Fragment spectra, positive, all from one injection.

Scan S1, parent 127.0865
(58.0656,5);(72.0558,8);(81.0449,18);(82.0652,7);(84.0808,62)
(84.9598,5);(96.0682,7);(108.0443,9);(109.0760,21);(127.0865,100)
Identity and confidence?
Likely formula C6H10N2O ([M+H]+, ion C6H11N2O+). (p = 0.85). Elutes at 15 s.
Peak formulas, by exact mass: 127.0865 = C6H11N2O+ (precursor) | 109.0760 = C6H9N2+ (loss of H2O) | 84.0808 = C5H10N+ (loss of HNCO) | 82.0652 = C5H8N+ (loss of CH3NO) | 81.0449 = C4H5N2+ (loss of C2H6O) | 58.0656 = C3H8N+ (loss of C3H3NO)

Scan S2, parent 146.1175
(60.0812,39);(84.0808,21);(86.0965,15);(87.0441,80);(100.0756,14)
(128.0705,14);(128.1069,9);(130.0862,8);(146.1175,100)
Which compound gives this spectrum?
Ion formula C7H16NO2+; adduct and structure open. (p = 1.00). Elutes at 16 s.
Peak formulas, by exact mass: 146.1175 = C7H16NO2+ (precursor) | 130.0862 = C6H12NO2+ (loss of CH4) | 128.1069 = C7H14NO+ (loss of H2O) | 100.0756 = C5H10NO+ (loss of C2H6O) | 87.0441 = C4H7O2+ (loss of C3H9N) | 86.0965 = C5H12N+ (loss of C2H4O2) | 84.0808 = C5H10N+ (loss of C2H6O2) | 60.0812 = C3H10N+ (loss of C4H6O2)

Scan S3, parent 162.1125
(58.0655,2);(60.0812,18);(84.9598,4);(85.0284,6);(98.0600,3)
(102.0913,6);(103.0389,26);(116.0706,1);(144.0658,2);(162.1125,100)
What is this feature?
Ion formula C7H16NO3+; adduct and structure open. (p = 1.00). Elutes at 17 s.
Peak formulas, by exact mass: 162.1125 = C7H16NO3+ (precursor) | 116.0706 = C5H10NO2+ (loss of C2H6O) | 103.0389 = C4H7O3+ (loss of C3H9N) | 102.0913 = C5H12NO+ (loss of C2H4O2) | 98.0600 = C5H8NO+ (loss of C2H8O2) | 85.0284 = C4H5O2+ (loss of C3H11NO) | 60.0812 = C3H10N+ | 58.0655 = C3H8N+

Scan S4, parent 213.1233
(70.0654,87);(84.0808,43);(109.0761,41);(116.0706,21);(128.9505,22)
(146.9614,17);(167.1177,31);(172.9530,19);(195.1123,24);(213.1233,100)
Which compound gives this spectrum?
Ion formula C10H17N2O3+; adduct and structure open. (p = 1.00). Elutes at 23 s.
Peak formulas, by exact mass: 213.1233 = C10H17N2O3+ (precursor) | 195.1123 = C10H15N2O2+ (loss of H2O) | 167.1177 = C9H15N2O+ (loss of CH2O2) | 116.0706 = C5H10NO2+ (loss of C5H7NO) | 109.0761 = C6H9N2+ | 84.0808 = C5H10N+ | 70.0654 = C4H8N+

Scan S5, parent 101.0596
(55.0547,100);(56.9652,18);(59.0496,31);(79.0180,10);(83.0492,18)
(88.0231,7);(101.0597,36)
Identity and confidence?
Likely formula C5H8O2 ([M+H]+, ion C5H9O2+). (p = 0.93). Elutes at 26 s.
Peak formulas, by exact mass: 101.0597 = C5H9O2+ (precursor) | 83.0492 = C5H7O+ (loss of H2O) | 59.0496 = C3H7O+ (loss of C2H2O) | 55.0547 = C4H7+ (loss of CH2O2)
Ranked candidates for C5H8O2 [M+H]+: 5-valerolactone, O=C1CCCCO1 23% | 4-pentenoic acid, C=CCCC(=O)O 5% | Gamma-Valerolactone, CC1CCC(=O)O1 5% | Glutaraldehyde, O=CCCCC=O 3% | none of these 64%

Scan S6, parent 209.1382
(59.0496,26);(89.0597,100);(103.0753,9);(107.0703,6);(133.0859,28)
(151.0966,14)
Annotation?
Ion formula C9H21O5+; adduct and structure open. Class: Organooxygen compounds. (p = 1.00). Elutes at 48 s.
Peak formulas, by exact mass: 151.0966 = C6H15O4+ (loss of C3H6O) | 133.0859 = C6H13O3+ (loss of C3H8O2) | 107.0703 = C4H11O3+ | 103.0753 = C5H11O2+ | 89.0597 = C4H9O2+ | 59.0496 = C3H7O+

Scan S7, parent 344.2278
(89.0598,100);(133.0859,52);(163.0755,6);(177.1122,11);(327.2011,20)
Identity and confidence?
Best structure, with high confidence: heptaethylene glycol, OCCOCCOCCOCCOCCOCCOCCO (C14H30O8, [M+NH4]+). (p = 0.96). Elutes at 127 s.
Peak formulas, by exact mass: 327.2011 = C14H31O8+ (loss of NH3) | 177.1122 = C8H17O4+ from *CCOCCOCCOCCO | 163.0755 = C10H11O2+ | 133.0859 = C6H13O3+ from *CCOCCOCCO | 89.0598 = C4H9O2+ from *CCOCCO
Ranked candidates for C14H30O8 [M+NH4]+: heptaethylene glycol, OCCOCCOCCOCCOCCOCCOCCO 96% | none of these 4%

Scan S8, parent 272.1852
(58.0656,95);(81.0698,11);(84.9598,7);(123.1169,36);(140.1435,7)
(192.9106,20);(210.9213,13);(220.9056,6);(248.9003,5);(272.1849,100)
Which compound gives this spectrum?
Likely formula C14H25NO4 ([M+H]+, ion C14H26NO4+). (p = 0.99). Elutes at 127 s.
Peak formulas, by exact mass: 272.1849 = C14H26NO4+ (precursor) | 140.1435 = C9H18N+ | 123.1169 = C9H15+ | 81.0698 = C6H9+ | 58.0656 = C3H8N+
Ranked candidates for C14H25NO4 [M+H]+: COC(=O)CCC(=O)OC1CC(C)(C)NC(C)(C)C1 30% | CC1(C)CC(OC(=O)CCCC(=O)O)CC(C)(C)N1 28% | CC(CC(=O)OC1CC(C)(C)NC(C)(C)C1)C(=O)O 4% | none of these 38%

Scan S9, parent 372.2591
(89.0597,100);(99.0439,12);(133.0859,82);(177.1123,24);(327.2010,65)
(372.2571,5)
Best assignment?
Likely formula C16H34O8 ([M+NH4]+, ion C16H38NO8+). (p = 0.94). Elutes at 128 s.
Peak formulas, by exact mass: 372.2571 = C16H38NO8+ (precursor) | 327.2010 = C14H31O8+ (loss of C2H7N) | 177.1123 = C8H17O4+ | 133.0859 = C6H13O3+ | 99.0439 = C5H7O2+ | 89.0597 = C4H9O2+
Ranked candidates for C16H34O8 [M+NH4]+: CCOCCOCCOCCOCCOCCOCCOCCO 20% | none of these 80%

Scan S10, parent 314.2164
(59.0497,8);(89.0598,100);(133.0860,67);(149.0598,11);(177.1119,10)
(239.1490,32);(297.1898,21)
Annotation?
Likely formula C13H28O7 ([M+NH4]+, ion C13H32NO7+). Class: Organooxygen compounds. (p = 0.98). Elutes at 132 s.
Peak formulas, by exact mass: 239.1490 = C10H23O6+ (loss of C3H9NO) | 149.0598 = C9H9O2+ | 133.0860 = C6H13O3+ | 89.0598 = C4H9O2+ | 59.0497 = C3H7O+
Ranked candidates for C13H28O7 [M+NH4]+: hexaethylene glycol monomethyl ether, COCCOCCOCCOCCOCCOCCO 30% | OCCCOCCOCCOCCOCCOCCO 25% | CC(O)COCCOCCOCCOCCOCCO 7% | none of these 38%

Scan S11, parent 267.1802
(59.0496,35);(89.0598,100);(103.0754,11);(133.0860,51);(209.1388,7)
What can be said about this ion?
Ion formula C12H27O6+; adduct and structure open. (p = 1.00). Elutes at 136 s.
Peak formulas, by exact mass: 209.1388 = C9H21O5+ (loss of C3H6O) | 133.0860 = C6H13O3+ | 103.0754 = C5H11O2+ | 89.0598 = C4H9O2+ | 59.0496 = C3H7O+

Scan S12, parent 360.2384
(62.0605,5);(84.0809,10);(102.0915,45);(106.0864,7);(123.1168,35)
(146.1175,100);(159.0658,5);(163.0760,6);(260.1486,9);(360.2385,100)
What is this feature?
Likely formula C18H33NO6 ([M+H]+, ion C18H34NO6+). (p = 0.98). Elutes at 143 s.
Peak formulas, by exact mass: 360.2385 = C18H34NO6+ (precursor) | 260.1486 = C12H22NO5+ | 163.0760 = C10H11O2+ | 159.0658 = C7H11O4+ | 146.1175 = C7H16NO2+ | 123.1168 = C9H15+ | 106.0864 = C4H12NO2+ | 102.0915 = C5H12NO+ | 84.0809 = C5H10N+ | 62.0605 = C2H8NO+
Ranked candidates for C18H33NO6 [M+H]+: COC(=O)CCC(=O)OC1CC(C)(C)N(OCC(C)(C)O)C(C)(C)C1 4% | CC(C)(O)CON1C(C)(C)CC(OC(=O)CCCC(=O)O)CC1(C)C 3% | CC1(C)CC(O)CC(C)(C)N1CCOCCOC(=O)CCCC(=O)O (in silico) 3% | none of these 90%

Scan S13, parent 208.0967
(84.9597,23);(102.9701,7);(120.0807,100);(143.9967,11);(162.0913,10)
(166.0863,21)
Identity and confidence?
Level 2: N-acetylphenylalanine | C11H13NO3 | [M+H]+ | CC(=O)NC(Cc1ccccc1)C(=O)O. Elutes at 154 s.
Peak formulas, by exact mass: 166.0863 = C9H12NO2+ (loss of C2H2O) | 162.0913 = C10H12NO+ (loss of CH2O2) | 120.0807 = C8H10N+ phenylalanine immonium

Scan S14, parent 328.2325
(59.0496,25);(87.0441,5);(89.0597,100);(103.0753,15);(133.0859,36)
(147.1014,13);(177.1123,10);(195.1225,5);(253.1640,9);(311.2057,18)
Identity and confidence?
Likely formula C14H30O7 ([M+NH4]+, ion C14H34NO7+). (p = 0.99). Elutes at 154 s.
Peak formulas, by exact mass: 311.2057 = C14H31O7+ (loss of NH3) | 253.1640 = C11H25O6+ (loss of C3H9NO) | 195.1225 = C8H19O5+ | 177.1123 = C8H17O4+ | 147.1014 = C7H15O3+ | 133.0859 = C6H13O3+ | 103.0753 = C5H11O2+ | 89.0597 = C4H9O2+ | 87.0441 = C4H7O2+ | 59.0496 = C3H7O+
Ranked candidates for C14H30O7 [M+NH4]+: OCCCOCCOCCOCCOCCOCCCO 10% | OCCCOCCCOCCOCCOCCOCCO (in silico) 5% | CC(O)COC(C)COCCOCCOCCOCCO (in silico) 4% | none of these 81%

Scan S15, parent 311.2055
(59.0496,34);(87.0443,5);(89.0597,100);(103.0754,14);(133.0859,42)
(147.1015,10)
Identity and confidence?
Likely formula C14H30O7 ([M+H]+, ion C14H31O7+). (p = 0.99). Elutes at 155 s.
Peak formulas, by exact mass: 147.1015 = C7H15O3+ | 133.0859 = C6H13O3+ | 103.0754 = C5H11O2+ | 89.0597 = C4H9O2+ | 87.0443 = C4H7O2+ | 59.0496 = C3H7O+
Ranked candidates for C14H30O7 [M+H]+: CC(O)COC(C)COCCOCCOCCOCCO (in silico) 8% | CC(CO)OCC(C)OCCOCCOCCOCCO (in silico) 7% | CC(O)COCCOCCOCCOCCOCC(C)O (in silico) 3% | none of these 82%

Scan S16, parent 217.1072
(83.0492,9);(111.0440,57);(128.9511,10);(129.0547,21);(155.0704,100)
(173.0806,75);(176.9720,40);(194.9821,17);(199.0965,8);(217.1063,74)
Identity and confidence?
Likely formula C10H16O5 ([M+H]+, ion C10H17O5+). (p = 0.72). Elutes at 158 s.
Peak formulas, by exact mass: 217.1063 = C10H17O5+ (precursor) | 199.0965 = C10H15O4+ (loss of H2O) | 173.0806 = C8H13O4+ (loss of C2H4O) | 155.0704 = C8H11O3+ (loss of C2H6O2) | 129.0547 = C6H9O3+ (loss of C4H8O2) | 111.0440 = C6H7O2+ | 83.0492 = C5H7O+
Ranked candidates: Lactone G (AA-DEG), O=C1CCCCC(=O)OCCOCCO1 as [M+H]+ 45% | bis(2-hydroxyethyl) hexanedioate, O=C(CCCCC(=O)OCCO)OCCO as [M+H-H2O]+ 7% | none of these 48%

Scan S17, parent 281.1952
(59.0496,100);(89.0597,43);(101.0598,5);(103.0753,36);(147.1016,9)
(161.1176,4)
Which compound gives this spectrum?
Likely formula C13H28O6 ([M+H]+, ion C13H29O6+). (p = 0.99). Elutes at 161 s.
Peak formulas, by exact mass: 161.1176 = C8H17O3+ | 147.1016 = C7H15O3+ | 103.0753 = C5H11O2+ | 101.0598 = C5H9O2+ | 89.0597 = C4H9O2+ | 59.0496 = C3H7O+

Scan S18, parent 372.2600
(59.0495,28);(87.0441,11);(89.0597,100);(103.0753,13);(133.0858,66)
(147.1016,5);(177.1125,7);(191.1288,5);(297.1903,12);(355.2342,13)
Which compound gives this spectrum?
Likely formula C16H34O8 ([M+NH4]+, ion C16H38NO8+). Class: Organooxygen compounds. (p = 0.99). Elutes at 164 s.
Peak formulas, by exact mass: 297.1903 = C13H29O7+ (loss of C3H9NO) | 177.1125 = C8H17O4+ | 147.1016 = C7H15O3+ | 133.0858 = C6H13O3+ | 103.0753 = C5H11O2+ | 89.0597 = C4H9O2+ | 87.0441 = C4H7O2+ | 59.0495 = C3H7O+
Ranked candidates for C16H34O8 [M+NH4]+: COCCOCCOCCOCCOCCOCCOCCOC 8% | CC(O)COC(C)COCCOCCOCCOCCOCCO (in silico) 6% | OCCCOCCOCCOCCOCCOCCOCCCO 4% | none of these 82%

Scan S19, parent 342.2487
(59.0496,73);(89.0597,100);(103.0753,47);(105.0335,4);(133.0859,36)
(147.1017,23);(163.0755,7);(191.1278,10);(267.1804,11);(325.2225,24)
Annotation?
Likely formula C15H32O7 ([M+NH4]+, ion C15H36NO7+). (p = 0.99). Elutes at 171 s.
Peak formulas, by exact mass: 325.2225 = C15H33O7+ (loss of NH3) | 267.1804 = C12H27O6+ (loss of C3H9NO) | 163.0755 = C10H11O2+ | 147.1017 = C7H15O3+ | 133.0859 = C6H13O3+ | 105.0335 = C7H5O+ | 103.0753 = C5H11O2+ | 89.0597 = C4H9O2+ | 59.0496 = C3H7O+
Ranked candidates for C15H32O7 [M+NH4]+: CCOCCOCCOCCOCCOCCOCCOC 11% | COCCOCCCOCCOCCOCCOCCOC (in silico) 8% | OCCCOCCCOCCCOCCOCCOCCO (in silico) 3% | none of these 78%

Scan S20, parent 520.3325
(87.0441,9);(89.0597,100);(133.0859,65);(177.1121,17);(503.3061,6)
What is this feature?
Putatively undecaethylene glycol (C22H46O12, [M+NH4]+): OCCOCCOCCOCCOCCOCCOCCOCCOCCOCCOCCO. Elutes at 171 s.
Peak formulas, by exact mass: 503.3061 = C22H47O12+ (loss of NH3) | 177.1121 = C8H17O4+ from *CCOCCOCCOCCO | 133.0859 = C6H13O3+ from *CCOCCOCCO | 89.0597 = C4H9O2+ from *CCOCCO | 87.0441 = C4H7O2+

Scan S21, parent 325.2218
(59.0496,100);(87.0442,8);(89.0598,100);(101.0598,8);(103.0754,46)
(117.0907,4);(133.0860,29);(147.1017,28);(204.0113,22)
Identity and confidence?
Likely formula C15H32O7 ([M+H]+, ion C15H33O7+). (p = 0.98). Elutes at 173 s.
Peak formulas, by exact mass: 147.1017 = C7H15O3+ | 133.0860 = C6H13O3+ | 117.0907 = C6H13O2+ | 103.0754 = C5H11O2+ | 101.0598 = C5H9O2+ | 89.0598 = C4H9O2+ | 87.0442 = C4H7O2+ | 59.0496 = C3H7O+
Ranked candidates for C15H32O7 [M+H]+: OCCCOCCCOCCCOCCOCCOCCO (in silico) 6% | CCOCCOCCOCCOCCOCCOCCOC 5% | COCCOCCCOCCOCCOCCOCCOC (in silico) 3% | none of these 86%

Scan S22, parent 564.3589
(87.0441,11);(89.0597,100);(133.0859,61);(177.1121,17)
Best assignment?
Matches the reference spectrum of dodecaethylene glycol. Formula C24H50O13, ion [M+NH4]+, structure OCCOCCOCCOCCOCCOCCOCCOCCOCCOCCOCCOCCO. Elutes at 178 s.
Peak formulas, by exact mass: 177.1121 = C8H17O4+ from *CCOCCOCCOCCO | 133.0859 = C6H13O3+ from *CCOCCOCCO | 89.0597 = C4H9O2+ from *CCOCCO | 87.0441 = C4H7O2+

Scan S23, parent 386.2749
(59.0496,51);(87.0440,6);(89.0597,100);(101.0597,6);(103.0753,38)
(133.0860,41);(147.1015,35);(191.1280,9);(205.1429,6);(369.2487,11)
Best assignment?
Likely formula C17H36O8 ([M+NH4]+, ion C17H40NO8+). (p = 0.99). Elutes at 182 s.
Peak formulas, by exact mass: 369.2487 = C17H37O8+ (loss of NH3) | 205.1429 = C10H21O4+ | 191.1280 = C9H19O4+ | 147.1015 = C7H15O3+ | 133.0860 = C6H13O3+ | 103.0753 = C5H11O2+ | 101.0597 = C5H9O2+ | 89.0597 = C4H9O2+ | 87.0440 = C4H7O2+ | 59.0496 = C3H7O+

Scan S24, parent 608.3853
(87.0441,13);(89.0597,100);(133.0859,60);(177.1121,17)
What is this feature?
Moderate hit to HO-PEG13-OH, C(COCCOCCOCCOCCOCCOCCOCCO)OCCOCCOCCOCCOCCO; C26H54O14 as [M+NH4]+. The formula is firmer than the structure. Elutes at 183 s.
Peak formulas, by exact mass: 177.1121 = C8H17O4+ | 133.0859 = C6H13O3+ | 89.0597 = C4H9O2+ | 87.0441 = C4H7O2+

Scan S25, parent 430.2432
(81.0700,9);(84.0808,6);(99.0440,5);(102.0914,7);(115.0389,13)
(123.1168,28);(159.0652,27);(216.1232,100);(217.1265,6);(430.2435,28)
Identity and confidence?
Ion formula C21H36NO8+; adduct and structure open. (p = 0.99). Elutes at 184 s.
Peak formulas, by exact mass: 430.2435 = C21H36NO8+ (precursor) | 216.1232 = C10H18NO4+ | 159.0652 = C7H11O4+ | 123.1168 = C9H15+ | 115.0389 = C5H7O3+ | 102.0914 = C5H12NO+ | 99.0440 = C5H7O2+ | 84.0808 = C5H10N+ | 81.0700 = C6H9+

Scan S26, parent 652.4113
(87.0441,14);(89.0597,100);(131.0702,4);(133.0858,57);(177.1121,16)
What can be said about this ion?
[M+NH4]+ of C28H58O15. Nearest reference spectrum HO-PEG14-OH, OCCOCCOCCOCCOCCOCCOCCOCCOCCOCCOCCOCCOCCOCCO; the fit is partial, so an isomer is as likely. Elutes at 187 s.
Peak formulas, by exact mass: 177.1121 = C8H17O4+ | 133.0858 = C6H13O3+ | 131.0702 = C6H11O3+ | 89.0597 = C4H9O2+ | 87.0441 = C4H7O2+

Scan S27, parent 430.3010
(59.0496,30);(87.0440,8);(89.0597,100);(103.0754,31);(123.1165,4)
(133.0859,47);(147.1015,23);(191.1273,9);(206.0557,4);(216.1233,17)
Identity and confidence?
Likely formula C19H40O9 ([M+NH4]+, ion C19H44NO9+). (p = 0.95). Elutes at 189 s.
Peak formulas, by exact mass: 216.1233 = C10H18NO4+ | 191.1273 = C9H19O4+ | 147.1015 = C7H15O3+ | 133.0859 = C6H13O3+ | 123.1165 = C9H15+ | 103.0754 = C5H11O2+ | 89.0597 = C4H9O2+ | 87.0440 = C4H7O2+ | 59.0496 = C3H7O+

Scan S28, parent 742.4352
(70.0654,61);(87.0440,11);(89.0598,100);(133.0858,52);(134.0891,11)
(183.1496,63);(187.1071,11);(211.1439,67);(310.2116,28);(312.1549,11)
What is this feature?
Likely formula C34H59N7O11 ([M+H]+, ion C34H60N7O11+). (p = 0.90). Elutes at 194 s.
Peak formulas, by exact mass: 312.1549 = C14H22N3O5+ | 310.2116 = C16H28N3O3+ | 211.1439 = C11H19N2O2+ | 187.1071 = C8H15N2O3+ | 183.1496 = C10H19N2O+ | 133.0858 = C6H13O3+ | 89.0598 = C4H9O2+ | 87.0440 = C4H7O2+ | 70.0654 = C4H8N+

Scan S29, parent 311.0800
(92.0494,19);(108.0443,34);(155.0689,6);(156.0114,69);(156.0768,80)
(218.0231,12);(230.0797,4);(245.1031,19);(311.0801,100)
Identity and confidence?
Level 2: Sulfadimethoxine | C12H14N4O4S | [M+H]+ | COc1cc(NS(=O)(=O)c2ccc(N)cc2)nc(OC)n1 The isomer Sulfadoxine (COc1ncnc(NS(=O)(=O)c2ccc(N)cc2)c1OC) fits about as well. Elutes at 216 s.
Peak formulas, by exact mass: 311.0801 = C12H15N4O4S+ (precursor) | 245.1031 = C12H13N4O2+ (loss of H2O2S) | 218.0231 = C6H8N3O4S+ (loss of C6H7N) | 156.0768 = C6H10N3O2+ | 156.0114 = C6H6NO2S+ | 108.0443 = C6H6NO+ | 92.0494 = C6H6N+

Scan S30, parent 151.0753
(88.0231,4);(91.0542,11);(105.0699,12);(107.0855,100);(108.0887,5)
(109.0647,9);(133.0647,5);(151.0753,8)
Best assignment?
Likely formula C9H10O2 ([M+H]+, ion C9H11O2+). (p = 0.99). Elutes at 247 s.
Peak formulas, by exact mass: 151.0753 = C9H11O2+ (precursor) | 133.0647 = C9H9O+ (loss of H2O) | 109.0647 = C7H9O+ (loss of C2H2O) | 107.0855 = C8H11+ (loss of CO2) | 105.0699 = C8H9+ (loss of CH2O2) | 91.0542 = C7H7+ (loss of C2H4O2)
Ranked candidates for C9H10O2 [M+H]+: 3,4-Dimethylbenzoic acid, Cc1ccc(C(=O)O)cc1C 23% | Hydrocinnamic acid, O=C(O)CCc1ccccc1 9% | 3,5-dimethylbenzoic acid, Cc1cc(C)cc(C(=O)O)c1 8% | 2,3-dimethylbenzoic acid, Cc1cccc(C(=O)O)c1C 7% | 2,4-dimethylbenzoic acid, Cc1ccc(C(=O)O)c(C)c1 5% | none of these 48%

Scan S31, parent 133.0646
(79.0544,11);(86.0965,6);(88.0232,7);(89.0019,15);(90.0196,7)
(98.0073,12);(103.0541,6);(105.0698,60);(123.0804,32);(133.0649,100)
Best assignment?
Ion formula C9H9O+; adduct and structure open. (p = 0.98). Elutes at 247 s.
Peak formulas, by exact mass: 133.0649 = C9H9O+ (precursor) | 105.0698 = C8H9+ (loss of CO) | 103.0541 = C8H7+ (loss of CH2O) | 79.0544 = C6H7+ (loss of C3H2O)

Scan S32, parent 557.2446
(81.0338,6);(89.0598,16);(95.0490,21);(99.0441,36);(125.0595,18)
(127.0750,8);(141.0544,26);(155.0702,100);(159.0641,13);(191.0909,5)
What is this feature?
Ion formula C23H41O15+; adduct and structure open. (p = 0.97). Elutes at 276 s.
Peak formulas, by exact mass: 191.0909 = C8H15O5+ | 155.0702 = C8H11O3+ | 141.0544 = C7H9O3+ | 127.0750 = C7H11O2+ | 125.0595 = C7H9O2+ | 99.0441 = C5H7O2+ | 95.0490 = C6H7O+ | 89.0598 = C4H9O2+ | 81.0338 = C5H5O+

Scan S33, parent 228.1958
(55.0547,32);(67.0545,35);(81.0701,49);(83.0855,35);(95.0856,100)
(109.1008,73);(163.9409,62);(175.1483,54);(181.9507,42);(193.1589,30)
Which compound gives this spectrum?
Ion formula C13H26NO2+; adduct and structure open. (p = 1.00). Elutes at 280 s.
Peak formulas, by exact mass: 193.1589 = C13H21O+ (loss of H2O + NH3) | 175.1483 = C13H19+ (loss of 2 H2O + NH3) | 109.1008 = C8H13+ | 95.0856 = C7H11+ | 83.0855 = C6H11+ | 81.0701 = C6H9+ | 67.0545 = C5H7+ | 55.0547 = C4H7+

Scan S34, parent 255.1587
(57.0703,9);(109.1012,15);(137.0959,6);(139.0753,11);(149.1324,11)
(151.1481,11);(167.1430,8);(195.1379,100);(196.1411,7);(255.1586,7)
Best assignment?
Ion formula C14H23O4+; adduct and structure open. (p = 0.99). Elutes at 282 s.
Peak formulas, by exact mass: 255.1586 = C14H23O4+ (precursor) | 195.1379 = C12H19O2+ (loss of C2H4O2) | 167.1430 = C11H19O+ (loss of C3H4O3) | 151.1481 = C11H19+ | 149.1324 = C11H17+ | 139.0753 = C8H11O2+ | 137.0959 = C9H13O+ | 109.1012 = C8H13+ | 57.0703 = C4H9+

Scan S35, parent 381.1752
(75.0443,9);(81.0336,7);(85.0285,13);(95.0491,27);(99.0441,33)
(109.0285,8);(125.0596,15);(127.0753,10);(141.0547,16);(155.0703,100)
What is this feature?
Ion formula C16H29O10+; adduct and structure open. (p = 0.98). Elutes at 287 s.
Peak formulas, by exact mass: 155.0703 = C8H11O3+ | 141.0547 = C7H9O3+ | 127.0753 = C7H11O2+ | 125.0596 = C7H9O2+ | 109.0285 = C6H5O2+ | 99.0441 = C5H7O2+ | 95.0491 = C6H7O+ | 85.0285 = C4H5O2+ | 81.0336 = C5H5O+ | 75.0443 = C3H7O2+
Ranked candidates for C16H30O11 [M+H-H2O]+: COCC1OC(OC2C(COC)OC(O)C(OC)C2O)C(OC)C(O)C1O 30% | COCC1OC(OC2C(COC)OC(O)C(O)C2OC)C(O)C(OC)C1O 12% | none of these 58%

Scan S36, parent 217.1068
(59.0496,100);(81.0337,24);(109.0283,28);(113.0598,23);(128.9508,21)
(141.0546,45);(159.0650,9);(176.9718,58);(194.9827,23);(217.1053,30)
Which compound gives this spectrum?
Ion formula C10H17O5+; adduct and structure open. May be an in-source fragment. (p = 0.93). Elutes at 290 s.
Peak formulas, by exact mass: 217.1053 = C10H17O5+ (precursor) | 159.0650 = C7H11O4+ (loss of C3H6O) | 141.0546 = C7H9O3+ (loss of C3H8O2) | 113.0598 = C6H9O2+ | 109.0283 = C6H5O2+ | 81.0337 = C5H5O+ | 59.0496 = C3H7O+

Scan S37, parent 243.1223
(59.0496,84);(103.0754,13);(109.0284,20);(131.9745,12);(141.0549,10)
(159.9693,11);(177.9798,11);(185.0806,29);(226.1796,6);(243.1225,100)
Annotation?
Ion formula C12H19O5+; adduct and structure open. (p = 0.99). Elutes at 290 s.
Peak formulas, by exact mass: 243.1225 = C12H19O5+ (precursor) | 185.0806 = C9H13O4+ (loss of C3H6O) | 141.0549 = C7H9O3+ | 109.0284 = C6H5O2+ | 103.0754 = C5H11O2+ | 59.0496 = C3H7O+

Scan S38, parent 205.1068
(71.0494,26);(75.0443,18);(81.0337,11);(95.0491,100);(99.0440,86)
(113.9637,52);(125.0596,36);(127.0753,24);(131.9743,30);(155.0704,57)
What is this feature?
Ion formula C9H17O5+; adduct and structure open. (p = 0.99). Elutes at 300 s.
Peak formulas, by exact mass: 155.0704 = C8H11O3+ (loss of CH6O2) | 127.0753 = C7H11O2+ (loss of C2H6O3) | 125.0596 = C7H9O2+ (loss of C2H8O3) | 99.0440 = C5H7O2+ | 95.0491 = C6H7O+ | 81.0337 = C5H5O+ | 75.0443 = C3H7O2+ | 71.0494 = C4H7O+

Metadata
Source: Homo sapiens
Acquired on: Q Exactive
Material: saliva
Extract: 80% methanol
Time: 19:00 h
Project: SEED - Saliva Dataset
Keywords: saliva, human, SEED
Accession: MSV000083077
